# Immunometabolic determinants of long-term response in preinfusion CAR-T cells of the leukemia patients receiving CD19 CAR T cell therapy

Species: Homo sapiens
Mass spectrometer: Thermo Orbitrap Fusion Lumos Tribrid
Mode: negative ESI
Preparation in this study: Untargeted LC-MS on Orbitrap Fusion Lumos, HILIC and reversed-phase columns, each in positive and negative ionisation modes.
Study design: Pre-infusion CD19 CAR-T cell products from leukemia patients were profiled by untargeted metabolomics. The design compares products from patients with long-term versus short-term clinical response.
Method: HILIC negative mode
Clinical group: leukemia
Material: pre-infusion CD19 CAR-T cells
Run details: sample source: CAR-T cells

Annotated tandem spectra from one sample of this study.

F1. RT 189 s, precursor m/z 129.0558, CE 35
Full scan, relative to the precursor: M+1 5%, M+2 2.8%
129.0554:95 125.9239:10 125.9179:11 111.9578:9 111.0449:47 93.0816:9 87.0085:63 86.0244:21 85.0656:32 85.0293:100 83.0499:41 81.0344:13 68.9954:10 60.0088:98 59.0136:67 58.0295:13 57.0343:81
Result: Ion formula C6H9O3-; adduct and structure open.
Peak formulas, by exact mass: 129.0554: C6H9O3- (precursor); 111.0449: C6H7O2- (loss of H2O); 87.0085: C3H3O3- (loss of C3H6); 85.0656: C5H9O- (loss of CO2); 85.0293: C4H5O2- (loss of C2H4O); 83.0499: C5H7O- (loss of CH2O2); 81.0344: C5H5O- (loss of CH4O2); 59.0136: C2H3O2- (loss of C4H6O); 57.0343: C3H5O- (loss of C3H4O2)

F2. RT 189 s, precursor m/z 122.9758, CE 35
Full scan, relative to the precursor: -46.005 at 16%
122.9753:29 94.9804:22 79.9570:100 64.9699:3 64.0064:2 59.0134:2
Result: Ion formula C2H3O4S-; adduct and structure open. Likely class: Organic sulfonic acids and derivatives.
Peak formulas, by exact mass: 122.9753: C2H3O4S- (precursor); 94.9804: CH3O3S- (loss of CO)

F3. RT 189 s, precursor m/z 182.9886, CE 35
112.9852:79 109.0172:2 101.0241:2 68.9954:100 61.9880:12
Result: Ion formula C3HF6O2-; adduct and structure open. Likely class: Organooxygen compounds.
Peak formulas, by exact mass: 112.9852: C2F3O2- (loss of CHF3); 68.9954: CF3-

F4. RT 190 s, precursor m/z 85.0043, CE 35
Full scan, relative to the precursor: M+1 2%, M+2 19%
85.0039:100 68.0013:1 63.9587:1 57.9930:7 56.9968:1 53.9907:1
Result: C2HN2O2-; most likely C2H2N2O2 as [M-H]-. No structure assigned.
Ranked candidates for C2H2N2O2 [M-H]-: 0.29 1-cyano-N-hydroxyformamide, N#CC(=O)NO; 0.12 Furoxan, [O-][n+]1ccno1; 0.04 2-oxido-1,2,4-oxadiazol-2-ium, [O-][n+]1cnco1; 0.55 none of these
Peak formulas, by exact mass: 85.0039: C2HN2O2- (precursor); 68.0013: C2N2O-•; 57.9930: CNO2- (loss of HCN)

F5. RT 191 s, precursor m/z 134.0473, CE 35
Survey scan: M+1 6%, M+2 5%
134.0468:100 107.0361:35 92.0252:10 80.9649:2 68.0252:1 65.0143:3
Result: Best structure, with high confidence: Adenine, Nc1nc[nH]c2ncnc1-2 (C5H5N5, [M-H]-).
Ranked candidates for C5H5N5 [M-H]-: 0.95 Adenine, Nc1nc[nH]c2ncnc1-2; 0.05 none of these
Peak formulas, by exact mass: 134.0468: C5H4N5- (precursor); 107.0361: C4H3N4- (loss of HCN); 92.0252: C4H2N3- (loss of CH2N2); 65.0143: C3HN2- (loss of C2H3N3)

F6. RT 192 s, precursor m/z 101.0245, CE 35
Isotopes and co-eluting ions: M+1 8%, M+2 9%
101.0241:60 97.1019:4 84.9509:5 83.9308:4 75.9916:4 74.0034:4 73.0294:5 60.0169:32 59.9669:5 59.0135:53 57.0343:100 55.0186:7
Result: Ion formula C4H5O3-; adduct and structure open.
Peak formulas, by exact mass: 101.0241: C4H5O3- (precursor); 73.0294: C3H5O2- (loss of CO); 59.0135: C2H3O2- (loss of C2H2O); 57.0343: C3H5O- (loss of CO2); 55.0186: C3H3O- (loss of CH2O2)

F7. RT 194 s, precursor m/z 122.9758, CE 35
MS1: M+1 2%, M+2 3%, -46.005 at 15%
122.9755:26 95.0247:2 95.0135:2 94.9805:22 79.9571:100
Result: Ion formula C2H3O4S-; adduct and structure open. Likely class: Organic sulfonic acids and derivatives.
Peak formulas, by exact mass: 122.9755: C2H3O4S- (precursor); 94.9805: CH3O3S- (loss of CO)

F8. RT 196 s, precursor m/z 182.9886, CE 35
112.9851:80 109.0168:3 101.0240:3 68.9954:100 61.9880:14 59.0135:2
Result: Ion formula C3HF6O2-; adduct and structure open. Likely class: Organooxygen compounds.
Peak formulas, by exact mass: 112.9851: C2F3O2- (loss of CHF3); 68.9954: CF3-

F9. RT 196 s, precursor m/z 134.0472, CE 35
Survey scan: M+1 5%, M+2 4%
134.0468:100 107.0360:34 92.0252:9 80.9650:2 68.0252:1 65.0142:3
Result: Best structure, with high confidence: Adenine, Nc1nc[nH]c2ncnc1-2 (C5H5N5, [M-H]-).
Ranked candidates for C5H5N5 [M-H]-: 0.95 Adenine, Nc1nc[nH]c2ncnc1-2; 0.05 none of these
Peak formulas, by exact mass: 134.0468: C5H4N5- (precursor); 107.0360: C4H3N4- (loss of HCN); 92.0252: C4H2N3- (loss of CH2N2); 65.0142: C3HN2- (loss of C2H3N3)

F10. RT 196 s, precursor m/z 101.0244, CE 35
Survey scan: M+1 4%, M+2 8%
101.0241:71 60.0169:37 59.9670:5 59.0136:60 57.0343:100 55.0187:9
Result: Ion formula C4H5O3-; adduct and structure open.
Peak formulas, by exact mass: 101.0241: C4H5O3- (precursor); 59.0136: C2H3O2- (loss of C2H2O); 57.0343: C3H5O- (loss of CO2); 55.0187: C3H3O- (loss of CH2O2)

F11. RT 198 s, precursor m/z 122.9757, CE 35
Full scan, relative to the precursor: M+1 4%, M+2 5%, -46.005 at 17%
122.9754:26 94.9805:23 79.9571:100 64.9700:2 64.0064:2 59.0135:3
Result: Ion formula C2H3O4S-; adduct and structure open. Likely class: Organic sulfonic acids and derivatives.
Peak formulas, by exact mass: 122.9754: C2H3O4S- (precursor); 94.9805: CH3O3S- (loss of CO)

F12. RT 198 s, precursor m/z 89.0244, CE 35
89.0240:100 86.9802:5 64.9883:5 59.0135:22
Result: C3H5O3-; most likely C3H6O3 as [M-H]-. No structure assigned.
Ranked candidates for C3H6O3 [M-H]-: 0.36 3-hydroxypropionic acid, O=C(O)CCO; 0.11 Methoxyacetic acid, COCC(=O)O; 0.10 3-(hydroxymethyl)oxiran-2-ol, OCC1OC1O; 0.43 none of these
Peak formulas, by exact mass: 89.0240: C3H5O3- (precursor); 59.0135: C2H3O2- (loss of CH2O)

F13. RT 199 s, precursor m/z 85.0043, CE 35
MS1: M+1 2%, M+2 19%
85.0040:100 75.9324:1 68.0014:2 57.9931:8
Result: C2HN2O2-; most likely C2H2N2O2 as [M-H]-. No structure assigned.
Ranked candidates for C2H2N2O2 [M-H]-: 0.48 1-cyano-N-hydroxyformamide, N#CC(=O)NO; 0.09 Furoxan, [O-][n+]1ccno1; 0.43 none of these
Peak formulas, by exact mass: 85.0040: C2HN2O2- (precursor); 68.0014: C2N2O-•; 57.9931: CNO2- (loss of HCN)

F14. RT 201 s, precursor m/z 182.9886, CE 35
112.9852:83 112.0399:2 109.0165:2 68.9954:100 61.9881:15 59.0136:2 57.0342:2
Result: Ion formula C3HF6O2-; adduct and structure open. Likely class: Organooxygen compounds.
Peak formulas, by exact mass: 112.9852: C2F3O2- (loss of CHF3); 68.9954: CF3-

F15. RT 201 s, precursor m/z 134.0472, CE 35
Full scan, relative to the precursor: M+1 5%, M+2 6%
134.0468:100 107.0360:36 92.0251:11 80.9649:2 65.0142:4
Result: Best structure, with high confidence: Adenine, Nc1nc[nH]c2ncnc1-2 (C5H5N5, [M-H]-).
Ranked candidates for C5H5N5 [M-H]-: 0.95 Adenine, Nc1nc[nH]c2ncnc1-2; 0.05 none of these
Peak formulas, by exact mass: 134.0468: C5H4N5- (precursor); 107.0360: C4H3N4- (loss of HCN); 92.0251: C4H2N3- (loss of CH2N2); 65.0142: C3HN2- (loss of C2H3N3)

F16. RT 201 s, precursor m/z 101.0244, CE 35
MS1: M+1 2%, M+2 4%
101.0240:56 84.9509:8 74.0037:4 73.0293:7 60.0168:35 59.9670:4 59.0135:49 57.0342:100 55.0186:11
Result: Ion formula C4H5O3-; adduct and structure open.
Peak formulas, by exact mass: 101.0240: C4H5O3- (precursor); 73.0293: C3H5O2- (loss of CO); 59.0135: C2H3O2- (loss of C2H2O); 57.0342: C3H5O- (loss of CO2); 55.0186: C3H3O- (loss of CH2O2)

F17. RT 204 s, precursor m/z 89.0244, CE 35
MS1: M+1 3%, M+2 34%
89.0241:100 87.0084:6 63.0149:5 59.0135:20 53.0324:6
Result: C3H5O3-; most likely C3H6O3 as [M-H]-. No structure assigned.
Ranked candidates for C3H6O3 [M-H]-: 0.30 Methoxyacetic acid, COCC(=O)O; 0.13 3-hydroxypropionic acid, O=C(O)CCO; 0.08 Dihydroxyacetone, O=C(CO)CO; 0.49 none of these
Peak formulas, by exact mass: 89.0241: C3H5O3- (precursor); 59.0135: C2H3O2- (loss of CH2O)

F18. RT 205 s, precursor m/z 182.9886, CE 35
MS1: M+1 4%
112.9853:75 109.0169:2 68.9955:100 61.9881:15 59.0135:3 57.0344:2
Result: Ion formula C3HF6O2-; adduct and structure open. Likely class: Organooxygen compounds.
Peak formulas, by exact mass: 112.9853: C2F3O2- (loss of CHF3); 68.9955: CF3-

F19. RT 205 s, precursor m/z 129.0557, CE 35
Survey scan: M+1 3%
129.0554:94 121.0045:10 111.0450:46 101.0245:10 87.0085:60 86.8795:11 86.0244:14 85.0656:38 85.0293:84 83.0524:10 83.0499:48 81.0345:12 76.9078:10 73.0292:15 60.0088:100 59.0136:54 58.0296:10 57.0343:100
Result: Ion formula C6H9O3-; adduct and structure open.
Peak formulas, by exact mass: 129.0554: C6H9O3- (precursor); 111.0450: C6H7O2- (loss of H2O); 101.0245: C4H5O3- (loss of C2H4); 87.0085: C3H3O3- (loss of C3H6); 85.0656: C5H9O- (loss of CO2); 85.0293: C4H5O2- (loss of C2H4O); 83.0499: C5H7O- (loss of CH2O2); 81.0345: C5H5O- (loss of CH4O2); 73.0292: C3H5O2- (loss of C3H4O); 59.0136: C2H3O2- (loss of C4H6O); 57.0343: C3H5O- (loss of C3H4O2)

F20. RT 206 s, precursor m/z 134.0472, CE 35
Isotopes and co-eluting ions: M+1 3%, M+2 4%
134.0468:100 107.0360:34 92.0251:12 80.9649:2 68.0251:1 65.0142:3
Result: Best structure, with high confidence: Adenine, Nc1nc[nH]c2ncnc1-2 (C5H5N5, [M-H]-).
Ranked candidates for C5H5N5 [M-H]-: 0.95 Adenine, Nc1nc[nH]c2ncnc1-2; 0.05 none of these
Peak formulas, by exact mass: 134.0468: C5H4N5- (precursor); 107.0360: C4H3N4- (loss of HCN); 92.0251: C4H2N3- (loss of CH2N2); 65.0142: C3HN2- (loss of C2H3N3)
